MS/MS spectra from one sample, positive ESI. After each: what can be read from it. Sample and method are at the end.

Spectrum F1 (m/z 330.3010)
Masse 131.087 Int. 5 C10H11+ / Masse 239.240 Int. 8 C16H31O+ loss of C3H9NO2 / Masse 252.269 Int. 21 C17H34N+ loss of C2H6O3 / Masse 270.278 Int. 11 C17H36NO+ loss of C2H4O2 / Masse 290.147 Int. 5 / Masse 294.281 Int. 11 C19H36NO+ loss of 2 H2O / Masse 298.199 Int. 6 / Masse 298.688 Int. 8 / Masse 310.311 Int. 45 / Masse 311.319 Int. 6 / Masse 312.288 Int. 100 C19H38NO2+ loss of H2O / Masse 313.290 Int. 23 / Masse 313.336 Int. 6 / Masse 330.301 Int. 35 precursor
Annotation: Ion formula C19H40NO3+; adduct and structure open. Elutes at 8.1 min.

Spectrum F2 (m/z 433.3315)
Masse 131.086 Int. 11 C10H11+ / Masse 143.107 Int. 8 C8H15O2+ / Masse 147.114 Int. 11 / Masse 184.070 Int. 8 / Masse 255.212 Int. 39 C19H27+ / Masse 271.210 Int. 11 / Masse 273.223 Int. 79 C19H29O+ / Masse 274.224 Int. 27 / Masse 337.280 Int. 14 / Masse 415.322 Int. 33 C27H43O3+ loss of H2O / Masse 417.235 Int. 9 / Masse 431.284 Int. 18 / Masse 431.320 Int. 16 / Masse 433.332 Int. 100 precursor
Annotation: Ion formula C27H45O4+; adduct and structure open. Elutes at 8.1 min.
Candidates for C27H44O4 [M+H]+, with the chance of each: CC1COC(C2(O)OC3CC4C5CCC6CC(O)CCC6(C)C5CCC4(C)C3C2C)C1, p=14% | CC1COC2(OC3CC4C5CCC6CC(O)CCC6(C)C5CCC4(C)C3C2C)C(O)C1, p=7% | CC1COC2(OC3CC4C5CCC6CC(O)CCC6(C)C5CCC4(C)C3C2C)C1CO, p=7% | Barbourgenin, CC1C2C(CC3C4CCC5CC(O)CCC5(C)C4CCC32C)OC12CCC(CO)CO2, p=7% | CC1C2C(CC3C4CCC5CC(O)CCC5(C)C4C(O)CC32C)OC12CCC(C)(C)O2, p=5% | not listed, p=60%

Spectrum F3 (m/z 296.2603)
Masse 83.087 Int. 4 / Masse 113.155 Int. 5 / Masse 151.112 Int. 13 C10H15O+ / Masse 181.140 Int. 4 / Masse 193.081 Int. 5 / Masse 222.183 Int. 4 / Masse 250.255 Int. 11 C17H32N+ loss of CH2O2 / Masse 277.217 Int. 29 / Masse 278.248 Int. 100 C18H32NO+ loss of H2O / Masse 279.229 Int. 8 / Masse 279.253 Int. 13 / Masse 293.169 Int. 4 / Masse 294.214 Int. 5 / Masse 296.259 Int. 39 precursor
Annotation: Ion formula C18H34NO2+; adduct and structure open. Elutes at 8.1 min.

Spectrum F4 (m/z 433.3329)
Masse 97.101 Int. 10 C7H13+ / Masse 133.064 Int. 10 C9H9O+ / Masse 201.164 Int. 10 C15H21+ / Masse 254.205 Int. 10 / Masse 255.214 Int. 23 / Masse 273.224 Int. 100 C19H29O+ / Masse 274.222 Int. 21 / Masse 353.175 Int. 13 / Masse 355.271 Int. 14 / Masse 414.312 Int. 13 / Masse 415.320 Int. 45 C27H43O3+ loss of H2O / Masse 431.280 Int. 10 / Masse 431.315 Int. 35 / Masse 433.330 Int. 77 precursor
Annotation: Ion formula C27H45O4+; adduct and structure open. Elutes at 8.1 min.
Candidates for C27H44O4 [M+H]+, with the chance of each: CC1COC(C2(O)OC3CC4C5CCC6CC(O)CCC6(C)C5CCC4(C)C3C2C)C1, p=19% | CC1COC2(OC3CC4C5CCC6CC(O)CCC6(C)C5CCC4(C)C3C2C)C(O)C1, p=7% | Barbourgenin, CC1C2C(CC3C4CCC5CC(O)CCC5(C)C4CCC32C)OC12CCC(CO)CO2, p=6% | CC1COC2(OC3CC4C5CCC6CC(O)CCC6(C)C5CCC4(C)C3C2C)C1CO, p=5% | CC1C2C(CC3C4CCC5CC(O)CCC5(C)C4CCC32C)OC12CCC(C)(O)CO2, p=4% | not listed, p=59%

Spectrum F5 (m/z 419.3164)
Masse 135.114 Int. 25 / Masse 145.100 Int. 28 C11H13+ / Masse 149.131 Int. 36 / Masse 159.116 Int. 16 / Masse 191.106 Int. 17 C12H15O2+ / Masse 201.166 Int. 25 C15H21+ / Masse 309.258 Int. 100 C23H33+ / Masse 310.266 Int. 24 / Masse 337.254 Int. 23 C24H33O+ loss of C2H10O3 / Masse 355.264 Int. 78 C24H35O2+ loss of C2H8O2 / Masse 373.276 Int. 54 C24H37O3+ loss of C2H6O / Masse 399.318 Int. 25 / Masse 417.298 Int. 18 / Masse 419.318 Int. 95 precursor
Annotation: Likely formula C26H42O4 ([M+H]+, ion C26H43O4+). Likely class: Steroids and steroid derivatives. Elutes at 8.1 min.
Candidates for C26H42O4 [M+H]+, with the chance of each: CCOC(=O)CCC(C)C1CCC2C3CCC4CC(O)CCC4(C)C3CC(=O)C12C (in silico), p=17% | COC(=O)CCC(C)C1CCC2C3CCC4CC(OC)CCC4(C)C3CC(=O)C12C, p=6% | CC(=O)OC1CCC2(C)C(CCC3C2CCC2(C)C(C(C)CCC(=O)O)CCC32)C1, p=4% | COC(=O)CCC(C)C1CCC2C1(C)CCC1C3(C)CCC(O)CC3CC(=O)C12C, p=3% | not listed, p=70%

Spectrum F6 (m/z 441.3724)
Masse 95.086 Int. 15 C7H11+ / Masse 133.102 Int. 14 C10H13+ / Masse 135.117 Int. 24 C10H15+ / Masse 175.150 Int. 14 / Masse 177.164 Int. 15 C13H21+ / Masse 189.165 Int. 13 C14H21+ / Masse 193.158 Int. 20 C13H21O+ / Masse 203.184 Int. 21 / Masse 207.177 Int. 14 / Masse 229.195 Int. 15 C17H25+ / Masse 247.205 Int. 23 C17H27O+ / Masse 423.361 Int. 45 C30H47O+ loss of H2O / Masse 425.342 Int. 13 C29H45O2+ loss of CH4 / Masse 441.371 Int. 100 precursor
Annotation: Ion formula C30H49O2+; adduct and structure open. Likely class: Prenol lipids. Elutes at 8.2 min.
Candidates for C30H48O2 [M+H]+, with the chance of each: Karounidiol, CC1(CO)CCC2(C)CCC3(C)C4=CCC5C(C)(CCC(O)C5(C)C)C4=CCC3(C)C2C1, p=6% | Soyaspongenol C, CC1(C)C=CC2(C)CCC3(C)C(=CCC4C5(C)CCC(O)C(C)(CO)C5CCC43C)C2C1, p=6% | not listed, p=88%

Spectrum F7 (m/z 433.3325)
Masse 147.119 Int. 9 / Masse 149.131 Int. 7 / Masse 159.113 Int. 6 / Masse 162.141 Int. 6 / Masse 173.134 Int. 8 C13H17+ / Masse 189.131 Int. 7 / Masse 213.169 Int. 8 / Masse 255.213 Int. 52 C19H27+ / Masse 256.215 Int. 13 / Masse 273.221 Int. 52 C19H29O+ / Masse 274.224 Int. 21 / Masse 415.320 Int. 30 C27H43O3+ loss of H2O / Masse 431.318 Int. 13 / Masse 433.332 Int. 100 precursor
Annotation: Likely formula C27H44O4 ([M+H]+, ion C27H45O4+). Elutes at 8.2 min.

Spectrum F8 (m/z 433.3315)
Masse 147.119 Int. 4 / Masse 159.118 Int. 4 C12H15+ / Masse 161.132 Int. 6 C12H17+ / Masse 173.135 Int. 4 / Masse 255.212 Int. 47 C19H27+ / Masse 256.214 Int. 5 / Masse 273.221 Int. 46 C19H29O+ / Masse 274.223 Int. 3 / Masse 357.276 Int. 5 / Masse 397.319 Int. 3 / Masse 415.319 Int. 19 C27H43O3+ loss of H2O / Masse 416.326 Int. 7 / Masse 417.322 Int. 3 / Masse 433.331 Int. 100 precursor
Annotation: Likely formula C27H44O4 ([M+H]+, ion C27H45O4+). Elutes at 8.2 min.

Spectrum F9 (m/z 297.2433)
Masse 95.085 Int. 8 C7H11+ / Masse 99.081 Int. 25 C6H11O+ / Masse 107.085 Int. 9 C8H11+ / Masse 121.104 Int. 11 / Masse 123.121 Int. 11 / Masse 147.119 Int. 11 / Masse 163.115 Int. 9 / Masse 163.147 Int. 11 / Masse 243.213 Int. 8 C18H27+ loss of 3 H2O / Masse 261.226 Int. 9 / Masse 278.250 Int. 55 / Masse 279.233 Int. 100 C18H31O2+ loss of H2O / Masse 280.234 Int. 14 / Masse 297.247 Int. 18
Annotation: Ion formula C18H33O3+; adduct and structure open. Likely class: Fatty Acyls. Elutes at 8.2 min.

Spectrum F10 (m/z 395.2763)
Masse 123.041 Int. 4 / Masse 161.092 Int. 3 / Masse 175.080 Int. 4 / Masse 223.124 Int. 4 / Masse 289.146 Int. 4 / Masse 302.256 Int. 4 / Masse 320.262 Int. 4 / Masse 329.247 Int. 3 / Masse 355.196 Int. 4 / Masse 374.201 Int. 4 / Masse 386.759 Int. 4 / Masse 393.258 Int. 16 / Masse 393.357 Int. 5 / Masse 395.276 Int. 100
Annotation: Unknown. Elutes at 8.2 min.

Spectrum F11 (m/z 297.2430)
Masse 81.070 Int. 4 C6H9+ / Masse 95.086 Int. 5 C7H11+ / Masse 99.081 Int. 27 C6H11O+ / Masse 121.105 Int. 5 / Masse 147.118 Int. 11 C11H15+ / Masse 163.149 Int. 9 C12H19+ / Masse 165.129 Int. 8 C11H17O+ / Masse 181.160 Int. 5 C12H21O+ / Masse 243.207 Int. 8 / Masse 261.220 Int. 11 C18H29O+ loss of 2 H2O / Masse 278.251 Int. 17 / Masse 279.233 Int. 100 C18H31O2+ loss of H2O / Masse 280.235 Int. 17 / Masse 297.243 Int. 31 precursor
Annotation: Ion formula C18H33O3+; adduct and structure open. Elutes at 8.2 min.

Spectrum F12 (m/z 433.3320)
Masse 113.059 Int. 7 C6H9O2+ / Masse 147.116 Int. 6 C11H15+ / Masse 159.117 Int. 9 C12H15+ / Masse 161.134 Int. 12 C12H17+ / Masse 173.133 Int. 7 C13H17+ / Masse 255.212 Int. 56 C19H27+ / Masse 256.217 Int. 9 / Masse 273.222 Int. 67 C19H29O+ / Masse 274.224 Int. 13 / Masse 275.228 Int. 4 / Masse 357.281 Int. 10 C24H37O2+ loss of C3H8O2 / Masse 415.319 Int. 42 C27H43O3+ loss of H2O / Masse 416.325 Int. 8 / Masse 433.331 Int. 100 precursor
Annotation: Ion formula C27H45O4+; adduct and structure open. Elutes at 8.2 min.

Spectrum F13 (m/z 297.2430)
Masse 81.070 Int. 7 C6H9+ / Masse 95.085 Int. 6 C7H11+ / Masse 99.081 Int. 31 C6H11O+ / Masse 121.102 Int. 5 C9H13+ / Masse 147.117 Int. 11 C11H15+ / Masse 153.129 Int. 4 C10H17O+ / Masse 163.147 Int. 9 / Masse 181.159 Int. 5 C12H21O+ / Masse 243.210 Int. 7 C18H27+ loss of 3 H2O / Masse 261.223 Int. 10 C18H29O+ loss of 2 H2O / Masse 278.251 Int. 4 / Masse 279.233 Int. 100 C18H31O2+ loss of H2O / Masse 280.237 Int. 22 / Masse 297.244 Int. 29 precursor
Annotation: Ion formula C18H33O3+; adduct and structure open. Likely class: Fatty Acyls. Elutes at 8.2 min.

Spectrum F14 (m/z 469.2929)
Masse 97.100 Int. 5 C7H13+ / Masse 98.982 Int. 14 / Masse 125.133 Int. 4 / Masse 155.011 Int. 100 C3H8O5P+ / Masse 156.016 Int. 3 / Masse 173.022 Int. 32 C3H10O6P+ / Masse 175.154 Int. 4 / Masse 205.159 Int. 4 C14H21O+ / Masse 229.047 Int. 55 C6H14O7P+ / Masse 297.280 Int. 7 C19H37O2+ / Masse 313.276 Int. 4 C19H37O3+ / Masse 395.257 Int. 11 C19H40O6P+ loss of C3H6O2 / Masse 425.338 Int. 7 / Masse 469.294 Int. 50 precursor
Annotation: [M+H]+ of LPG O-16:1, C22H45O8P. Elutes at 8.2 min.

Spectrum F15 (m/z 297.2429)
Masse 81.070 Int. 3 / Masse 95.087 Int. 5 C7H11+ / Masse 99.080 Int. 27 C6H11O+ / Masse 135.116 Int. 4 / Masse 147.118 Int. 9 C11H15+ / Masse 163.149 Int. 10 C12H19+ / Masse 165.127 Int. 6 C11H17O+ / Masse 181.159 Int. 7 C12H21O+ / Masse 243.212 Int. 5 C18H27+ loss of 3 H2O / Masse 261.223 Int. 14 C18H29O+ loss of 2 H2O / Masse 278.247 Int. 4 / Masse 279.232 Int. 100 C18H31O2+ loss of H2O / Masse 280.236 Int. 17 / Masse 297.243 Int. 26 precursor
Annotation: Ion formula C18H33O3+; adduct and structure open. Likely class: Fatty Acyls. Elutes at 8.2 min.

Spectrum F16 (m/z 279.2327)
Masse 81.070 Int. 8 C6H9+ / Masse 95.085 Int. 16 C7H11+ / Masse 99.080 Int. 14 C6H11O+ / Masse 109.101 Int. 5 C8H13+ / Masse 121.103 Int. 4 C9H13+ / Masse 137.132 Int. 4 C10H17+ / Masse 147.119 Int. 6 / Masse 149.023 Int. 6 / Masse 161.134 Int. 5 C12H17+ / Masse 163.150 Int. 4 C12H19+ / Masse 165.128 Int. 11 C11H17O+ / Masse 209.156 Int. 5 C13H21O2+ loss of C5H10 / Masse 261.223 Int. 11 C18H29O+ loss of H2O / Masse 279.232 Int. 100 precursor
Annotation: Ion formula C18H31O2+; adduct and structure open. Likely class: Fatty Acyls. Elutes at 8.2 min.

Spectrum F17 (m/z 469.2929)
Masse 83.085 Int. 5 C6H11+ / Masse 98.985 Int. 18 H4O4P+ / Masse 153.164 Int. 3 / Masse 155.011 Int. 100 C3H8O5P+ / Masse 156.015 Int. 4 / Masse 173.021 Int. 26 C3H10O6P+ / Masse 221.227 Int. 3 / Masse 229.048 Int. 43 C6H14O7P+ / Masse 230.049 Int. 5 / Masse 297.279 Int. 9 C19H37O2+ / Masse 395.254 Int. 8 C19H40O6P+ loss of C3H6O2 / Masse 425.346 Int. 3 / Masse 467.287 Int. 3 / Masse 469.292 Int. 43
Annotation: [M+H]+ of LPG O-16:1, C22H45O8P. Elutes at 8.2 min.

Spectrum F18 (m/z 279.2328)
Masse 81.070 Int. 5 C6H9+ / Masse 95.086 Int. 12 C7H11+ / Masse 97.102 Int. 4 C7H13+ / Masse 99.082 Int. 8 C6H11O+ / Masse 147.118 Int. 8 C11H15+ / Masse 149.024 Int. 7 / Masse 165.127 Int. 3 C11H17O+ / Masse 173.136 Int. 4 / Masse 177.126 Int. 3 / Masse 181.161 Int. 4 C12H21O+ loss of C6H10O / Masse 195.132 Int. 3 / Masse 209.151 Int. 3 / Masse 261.221 Int. 4 C18H29O+ loss of H2O / Masse 279.232 Int. 100 precursor
Annotation: Ion formula C18H31O2+; adduct and structure open. Elutes at 8.3 min.

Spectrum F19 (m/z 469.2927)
Masse 83.084 Int. 3 / Masse 97.102 Int. 8 C7H13+ / Masse 98.985 Int. 19 H4O4P+ / Masse 109.100 Int. 2 / Masse 116.996 Int. 5 / Masse 149.094 Int. 3 / Masse 155.011 Int. 100 C3H8O5P+ / Masse 173.023 Int. 37 / Masse 229.047 Int. 45 C6H14O7P+ / Masse 230.050 Int. 4 / Masse 297.282 Int. 3 / Masse 298.283 Int. 4 / Masse 395.254 Int. 7 C19H40O6P+ loss of C3H6O2 / Masse 469.293 Int. 58 precursor
Annotation: [M+H]+ of LPG O-16:1, C22H45O8P. Elutes at 8.3 min.

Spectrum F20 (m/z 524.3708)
Masse 130.090 Int. 2 / Masse 184.074 Int. 100 C5H15NO4P+ / Masse 273.138 Int. 3 / Masse 325.250 Int. 3 / Masse 341.303 Int. 5 / Masse 342.314 Int. 2 / Masse 393.206 Int. 3 / Masse 481.327 Int. 3 / Masse 481.365 Int. 3 / Masse 521.289 Int. 3 / Masse 521.328 Int. 5 / Masse 522.366 Int. 7 / Masse 522.408 Int. 2 / Masse 524.369 Int. 59 precursor
Annotation: Ion formula C26H55NO7P+; adduct and structure open. Likely class: Glycerophospholipids. Elutes at 8.3 min.

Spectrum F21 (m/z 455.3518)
Masse 95.086 Int. 24 C7H11+ / Masse 121.100 Int. 30 C9H13+ / Masse 123.115 Int. 13 / Masse 135.117 Int. 13 C10H15+ / Masse 149.133 Int. 19 C11H17+ / Masse 175.149 Int. 17 C13H19+ / Masse 177.166 Int. 13 C13H21+ / Masse 187.147 Int. 13 / Masse 201.165 Int. 12 C15H21+ / Masse 261.186 Int. 26 C17H25O2+ / Masse 397.316 Int. 14 / Masse 409.347 Int. 18 C29H45O+ loss of CH2O2 / Masse 437.340 Int. 48 C30H45O2+ loss of H2O / Masse 455.352 Int. 100 precursor
Annotation: Ion formula C30H47O3+; adduct and structure open. Elutes at 8.3 min.
Candidates, with the chance of each: Hederagenin, CC1(C)CCC2(C(=O)O)CCC3(C)C(=CCC4C5(C)CCC(O)C(C)(CO)C5CCC43C)C2C1 as [M+H-H2O]+, p=44% | 24-hydroxyursolic acid, CC1CCC2(C(=O)O)CCC3(C)C(=CCC4C5(C)CCC(O)C(C)(CO)C5CCC43C)C2C1C as [M+H-H2O]+, p=13% | Salaspermic acid, CC1C2(O)CCC3C4(C)CCC5(C)C6CC(C)(C(=O)O)CCC6(C)CCC5(C)C4CCC13CO2 as [M+H-H2O]+, p=9% | CC1C(=O)CCC2C1(C)CCC1C2(C)CCC2(C)C3CC4(C)CCC3(CCC12C)C(=O)OC4 as [M+H]+, p=4% | azukisapogenol, CC1(C(=O)O)CCC2(C)CCC3(C)C(=CCC4C5(C)CCC(O)C(C)(CO)C5CCC43C)C2C1 as [M+H-H2O]+, p=3% | not listed, p=27%

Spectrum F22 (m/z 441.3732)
Masse 95.085 Int. 9 C7H11+ / Masse 163.150 Int. 7 C12H19+ / Masse 175.148 Int. 8 C13H19+ / Masse 189.165 Int. 7 C14H21+ / Masse 195.176 Int. 14 / Masse 203.181 Int. 11 C15H23+ / Masse 219.175 Int. 8 C15H23O+ / Masse 221.190 Int. 8 C15H25O+ / Masse 229.196 Int. 12 C17H25+ / Masse 233.188 Int. 7 / Masse 247.204 Int. 8 / Masse 423.363 Int. 36 C30H47O+ loss of H2O / Masse 424.364 Int. 8 / Masse 441.373 Int. 100 precursor
Annotation: Tentative: Soyaspongenol C (C30H48O2, [M+H]+), C1=CC2(C)CCC3(C)C(=CCC4C5(C)CCC(O)C(C)(CO)C5CCC43C)C2CC1(C)C, or a close isomer. Elutes at 8.3 min.

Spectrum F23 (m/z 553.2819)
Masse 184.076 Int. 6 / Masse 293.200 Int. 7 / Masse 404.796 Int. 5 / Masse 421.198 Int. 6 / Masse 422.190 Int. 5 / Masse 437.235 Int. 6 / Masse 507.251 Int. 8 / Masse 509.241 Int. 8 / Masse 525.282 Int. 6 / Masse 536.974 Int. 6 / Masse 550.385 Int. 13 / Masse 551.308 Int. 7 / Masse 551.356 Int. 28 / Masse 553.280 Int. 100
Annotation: No annotation. Elutes at 8.3 min.

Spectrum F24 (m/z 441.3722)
Masse 95.086 Int. 21 C7H11+ / Masse 119.086 Int. 11 C9H11+ / Masse 121.103 Int. 18 C9H13+ / Masse 135.117 Int. 20 C10H15+ / Masse 137.134 Int. 13 / Masse 159.118 Int. 15 C12H15+ / Masse 161.133 Int. 13 C12H17+ / Masse 177.164 Int. 15 C13H21+ / Masse 195.177 Int. 20 / Masse 203.181 Int. 22 C15H23+ / Masse 229.196 Int. 19 C17H25+ / Masse 247.205 Int. 12 C17H27O+ / Masse 423.363 Int. 43 C30H47O+ loss of H2O / Masse 441.373 Int. 100 precursor
Annotation: Ion formula C30H49O2+; adduct and structure open. Likely class: Prenol lipids. Elutes at 8.4 min.

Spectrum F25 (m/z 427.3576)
Masse 121.102 Int. 19 C9H13+ / Masse 135.117 Int. 18 C10H15+ / Masse 159.119 Int. 14 C12H15+ / Masse 173.134 Int. 12 C13H17+ / Masse 175.149 Int. 16 C13H19+ / Masse 177.165 Int. 33 C13H21+ / Masse 189.165 Int. 20 C14H21+ / Masse 201.163 Int. 13 C15H21+ / Masse 203.181 Int. 16 C15H23+ / Masse 207.177 Int. 12 C14H23O+ / Masse 407.331 Int. 15 / Masse 409.347 Int. 39 C29H45O+ loss of H2O / Masse 425.341 Int. 24 / Masse 427.358 Int. 100 precursor
Annotation: Ion formula C29H47O2+; adduct and structure open. Elutes at 8.4 min.

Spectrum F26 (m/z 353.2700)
Masse 81.070 Int. 11 C6H9+ / Masse 95.087 Int. 17 C7H11+ / Masse 123.042 Int. 9 / Masse 123.120 Int. 12 / Masse 133.103 Int. 11 / Masse 149.133 Int. 12 C11H17+ / Masse 233.225 Int. 8 C17H29+ / Masse 243.211 Int. 16 C18H27+ / Masse 261.181 Int. 8 / Masse 261.221 Int. 63 C18H29O+ loss of C3H8O3 / Masse 262.227 Int. 12 / Masse 305.212 Int. 14 C19H29O3+ loss of C2H8O / Masse 335.258 Int. 26 C21H35O3+ loss of H2O / Masse 353.272 Int. 100 precursor
Annotation: Likely formula C21H36O4 ([M+H]+, ion C21H37O4+). Likely class: Fatty Acyls. Elutes at 8.4 min.

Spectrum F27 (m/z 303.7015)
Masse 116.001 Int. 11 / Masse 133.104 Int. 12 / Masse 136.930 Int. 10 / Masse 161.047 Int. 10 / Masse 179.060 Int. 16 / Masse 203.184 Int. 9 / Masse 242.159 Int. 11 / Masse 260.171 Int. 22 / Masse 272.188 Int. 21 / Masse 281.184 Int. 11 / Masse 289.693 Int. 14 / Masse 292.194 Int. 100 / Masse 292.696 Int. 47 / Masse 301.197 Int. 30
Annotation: No annotation. Elutes at 8.4 min.

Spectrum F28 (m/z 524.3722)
Masse 88.039 Int. 3 / Masse 104.108 Int. 25 C5H14NO+ / Masse 106.050 Int. 6 C3H8NO3+ / Masse 125.001 Int. 8 C2H6O4P+ / Masse 184.074 Int. 100 C5H15NO4P+ / Masse 185.077 Int. 5 / Masse 258.106 Int. 4 / Masse 341.305 Int. 25 C21H41O3+ / Masse 342.307 Int. 5 / Masse 421.271 Int. 4 / Masse 506.359 Int. 5 C26H53NO6P+ loss of H2O / Masse 508.302 Int. 4 / Masse 522.357 Int. 4 / Masse 524.371 Int. 94 precursor
Annotation: [M+H]+ of LPC 18:0, C26H54NO7P (rule-based lipid annotation). The spectrum gives chain length, not branching or attachment site. Elutes at 8.4 min.

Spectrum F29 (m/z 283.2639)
Masse 85.101 Int. 22 C6H13+ / Masse 97.101 Int. 25 C7H13+ / Masse 121.101 Int. 19 C9H13+ / Masse 125.096 Int. 27 C8H13O+ / Masse 129.091 Int. 19 C7H13O2+ / Masse 135.117 Int. 21 C10H15+ / Masse 139.113 Int. 32 C9H15O+ / Masse 153.128 Int. 19 C10H17O+ / Masse 167.144 Int. 24 C11H19O+ / Masse 185.155 Int. 19 C11H21O2+ loss of C7H14 / Masse 247.243 Int. 56 C18H31+ loss of 2 H2O / Masse 265.255 Int. 100 C18H33O+ loss of H2O / Masse 266.255 Int. 27 / Masse 283.263 Int. 43 precursor
Annotation: Ion formula C18H35O2+; adduct and structure open. May be an in-source fragment. Elutes at 8.4 min.

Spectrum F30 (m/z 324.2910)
Masse 81.071 Int. 8 C6H9+ / Masse 85.101 Int. 3 C6H13+ / Masse 95.086 Int. 6 C7H11+ / Masse 97.100 Int. 4 C7H13+ / Masse 119.085 Int. 2 C9H11+ / Masse 121.103 Int. 3 C9H13+ / Masse 263.237 Int. 4 C18H31O+ loss of C2H7NO / Masse 265.257 Int. 4 / Masse 279.233 Int. 3 C18H31O2+ loss of C2H7N / Masse 283.268 Int. 8 / Masse 284.271 Int. 3 / Masse 292.693 Int. 2 / Masse 306.280 Int. 8 C20H36NO+ loss of H2O / Masse 324.290 Int. 100 precursor
Annotation: Ion formula C20H38NO2+; adduct and structure open. Elutes at 8.4 min.

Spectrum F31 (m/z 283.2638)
Masse 85.102 Int. 22 C6H13+ / Masse 97.101 Int. 21 C7H13+ / Masse 135.118 Int. 17 C10H15+ / Masse 139.111 Int. 21 C9H15O+ / Masse 149.133 Int. 25 C11H17+ / Masse 153.128 Int. 25 C10H17O+ / Masse 157.124 Int. 13 C9H17O2+ / Masse 163.150 Int. 16 / Masse 167.144 Int. 23 C11H19O+ / Masse 185.154 Int. 15 C11H21O2+ loss of C7H14 / Masse 247.243 Int. 70 C18H31+ loss of 2 H2O / Masse 265.254 Int. 100 C18H33O+ loss of H2O / Masse 266.256 Int. 21 / Masse 283.264 Int. 42 precursor
Annotation: Ion formula C18H35O2+; adduct and structure open. May be an in-source fragment. Elutes at 8.4 min.

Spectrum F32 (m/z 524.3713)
Masse 86.097 Int. 3 / Masse 88.041 Int. 1 / Masse 104.107 Int. 26 C5H14NO+ / Masse 106.052 Int. 1 / Masse 125.000 Int. 8 C2H6O4P+ / Masse 184.074 Int. 81 C5H15NO4P+ / Masse 185.077 Int. 6 / Masse 258.112 Int. 2 / Masse 341.307 Int. 9 C21H41O3+ / Masse 342.305 Int. 2 / Masse 354.302 Int. 2 / Masse 506.360 Int. 7 C26H53NO6P+ loss of H2O / Masse 507.353 Int. 1 / Masse 524.371 Int. 100 precursor
Annotation: Level 3: LPC 18:0 | C26H54NO7P | [M+H]+. The spectrum gives chain length, not branching or attachment site. Elutes at 8.4 min.

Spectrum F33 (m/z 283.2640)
Masse 81.070 Int. 18 C6H9+ / Masse 83.087 Int. 23 C6H11+ / Masse 85.101 Int. 24 C6H13+ / Masse 95.085 Int. 16 C7H11+ / Masse 97.102 Int. 21 C7H13+ / Masse 135.117 Int. 24 C10H15+ / Masse 139.113 Int. 19 C9H15O+ / Masse 153.127 Int. 23 C10H17O+ / Masse 199.170 Int. 18 C12H23O2+ loss of C6H12 / Masse 247.243 Int. 58 C18H31+ loss of 2 H2O / Masse 248.246 Int. 19 / Masse 265.253 Int. 100 C18H33O+ loss of H2O / Masse 266.258 Int. 16 / Masse 283.266 Int. 32 precursor
Annotation: Ion formula C18H35O2+; adduct and structure open. May be an in-source fragment. Elutes at 8.5 min.

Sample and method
Source: Mus musculus
MS platform: maXis
Preparation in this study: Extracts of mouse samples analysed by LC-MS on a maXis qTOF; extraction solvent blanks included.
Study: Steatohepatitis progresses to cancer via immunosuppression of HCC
